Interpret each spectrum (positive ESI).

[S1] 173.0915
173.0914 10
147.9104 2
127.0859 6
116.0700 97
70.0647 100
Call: The ion is C7H13N2O3+. Possibly formed in the source. Estimated probability 1.00. It comes off at 614 s. Collision energy 35.
Annotated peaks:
70.0647: C4H8N+ (C3H5NO3 lost)
116.0700: C5H10NO2+ (C2H3NO lost)
127.0859: C6H11N2O+ (CH2O2 lost)
173.0914: precursor

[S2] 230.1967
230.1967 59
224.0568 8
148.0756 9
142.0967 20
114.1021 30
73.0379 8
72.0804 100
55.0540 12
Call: Likely formula C10H23N5O ([M+H]+, ion C10H24N5O+). Estimated probability 0.98. It comes off at 607 s. Collision energy 35.
Possible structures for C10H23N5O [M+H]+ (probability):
CC(C)C(N)C(=O)NCCCCNC(=N)N (in silico): 15%
CC(C)C(NC(=O)C(N)CCCN)C(=N)N: 4%
N=C(NCCCCN)NCCCCNC=O (in silico): 3%
something else: 78%
Annotated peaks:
55.0540: C4H7+ (C6H17N5O lost)
72.0804: C4H10N+ (C6H14N4O lost)
114.1021: C5H12N3+ (C5H12N2O lost)
142.0967: C6H12N3O+ (C4H12N2 lost)
230.1967: precursor

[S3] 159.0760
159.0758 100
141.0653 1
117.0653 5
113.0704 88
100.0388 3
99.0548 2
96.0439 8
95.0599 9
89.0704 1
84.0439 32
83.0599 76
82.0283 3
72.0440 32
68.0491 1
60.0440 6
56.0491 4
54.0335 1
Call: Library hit: 5-hydroxyectoine; C6H10N2O3; [M+H]+; CC1=NC(C(=O)O)C(O)CN1. It comes off at 609 s. Collision energy 35.
Annotated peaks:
56.0491: C3H6N+ (C3H5NO3 lost)
60.0440: C2H6NO+ (C4H5NO2 lost)
72.0440: C3H6NO+ (C3H5NO2 lost)
83.0599: C4H7N2+ (C2H4O3 lost)
84.0439: C4H6NO+ (C2H5NO2 lost)
89.0704: C3H9N2O+ (C3H2O2 lost)
95.0599: C5H7N2+ (CH2O2 + H2O lost)
96.0439: C5H6NO+ (CH5NO2 lost)
99.0548: C4H7N2O+ (C2H4O2 lost)
100.0388: C4H6NO2+ (C2H5NO lost)
113.0704: C5H9N2O+ (CH2O2 lost)
117.0653: C4H9N2O2+ (C2H2O lost)
141.0653: C6H9N2O2+ (H2O lost)
159.0758: precursor

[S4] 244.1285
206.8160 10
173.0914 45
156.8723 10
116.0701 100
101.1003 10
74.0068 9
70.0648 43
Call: The ion is C10H18N3O4+. Estimated probability 1.00. It comes off at 611 s. Collision energy 35.
Annotated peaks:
70.0648: C4H8N+ (C6H10N2O4 lost)
116.0701: C5H10NO2+ (C5H8N2O2 lost)
173.0914: C7H13N2O3+ (C3H5NO lost)

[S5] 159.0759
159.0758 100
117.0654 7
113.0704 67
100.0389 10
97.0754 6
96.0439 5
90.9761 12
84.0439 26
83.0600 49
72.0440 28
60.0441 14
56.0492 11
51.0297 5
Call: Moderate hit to 5-hydroxyectoine, CC1=NC(C(=O)O)C(O)CN1; C6H10N2O3 as [M+H]+. The formula is firmer than the structure. It comes off at 606 s. Collision energy 35.
Annotated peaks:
56.0492: C3H6N+ (C3H5NO3 lost)
60.0441: C2H6NO+ (C4H5NO2 lost)
72.0440: C3H6NO+ (C3H5NO2 lost)
83.0600: C4H7N2+ (C2H4O3 lost)
84.0439: C4H6NO+ (C2H5NO2 lost)
96.0439: C5H6NO+ (CH5NO2 lost)
100.0389: C4H6NO2+ (C2H5NO lost)
113.0704: C5H9N2O+ (CH2O2 lost)
117.0654: C4H9N2O2+ (C2H2O lost)
159.0758: precursor

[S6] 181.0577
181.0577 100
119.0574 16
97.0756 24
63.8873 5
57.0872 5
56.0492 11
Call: The ion is C6H10N2NaO3+. Another ion of the same compound would help confirm this. Estimated probability 0.97. It comes off at 609 s. Collision energy 35.
Annotated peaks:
56.0492: C3H6N+ (C3H4NNaO3 lost)
97.0756: C5H9N2+ (CHNaO3 lost)
119.0574: C5H8N2Na+ (CH2O3 lost)
181.0577: precursor

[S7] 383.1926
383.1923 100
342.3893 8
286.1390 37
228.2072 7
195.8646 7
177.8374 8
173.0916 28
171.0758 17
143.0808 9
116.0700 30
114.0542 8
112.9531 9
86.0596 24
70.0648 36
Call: Likely formula C17H26N4O6 ([M+H]+, ion C17H27N4O6+). Estimated probability 0.94. It comes off at 615 s. Collision energy 35.
Possible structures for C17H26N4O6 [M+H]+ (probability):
O=C(O)C1CCCN1C(=O)CNC(=O)C1CC(O)CN1C(=O)C1CCCN1 (in silico): 20%
something else: 80%
Annotated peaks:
70.0648: C4H8N+
86.0596: C4H8NO+
114.0542: C5H8NO2+
116.0700: C5H10NO2+
143.0808: C6H11N2O2+
171.0758: C7H11N2O3+
173.0916: C7H13N2O3+
286.1390: C12H20N3O5+ (C5H7NO lost)
383.1923: precursor

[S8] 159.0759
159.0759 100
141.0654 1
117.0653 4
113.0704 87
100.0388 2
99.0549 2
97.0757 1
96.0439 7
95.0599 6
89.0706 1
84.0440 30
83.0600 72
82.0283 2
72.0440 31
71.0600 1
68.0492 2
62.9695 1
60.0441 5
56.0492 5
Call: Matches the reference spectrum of 5-hydroxyectoine. Formula C6H10N2O3, ion [M+H]+, structure CC1=NC(C(=O)O)C(O)CN1. It comes off at 615 s. Collision energy 35.
Annotated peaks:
56.0492: C3H6N+ (C3H5NO3 lost)
60.0441: C2H6NO+ (C4H5NO2 lost)
72.0440: C3H6NO+ (C3H5NO2 lost)
83.0600: C4H7N2+ (C2H4O3 lost)
84.0440: C4H6NO+ (C2H5NO2 lost)
89.0706: C3H9N2O+ (C3H2O2 lost)
95.0599: C5H7N2+ (CH2O2 + H2O lost)
96.0439: C5H6NO+ (CH5NO2 lost)
99.0549: C4H7N2O+ (C2H4O2 lost)
100.0388: C4H6NO2+ (C2H5NO lost)
113.0704: C5H9N2O+ (CH2O2 lost)
117.0653: C4H9N2O2+ (C2H2O lost)
141.0654: C6H9N2O2+ (H2O lost)
159.0759: precursor

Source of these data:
Sample origin: Homo sapiens
Mass spectrometer: Obitrap ID-X Tribrid
Sample: material: tibial bone; decomposition stage: Skeletonised; clinical group: deceased body donor; time: 834 days post-mortem; method: HILIC, positive ESI, metabolomics
Title: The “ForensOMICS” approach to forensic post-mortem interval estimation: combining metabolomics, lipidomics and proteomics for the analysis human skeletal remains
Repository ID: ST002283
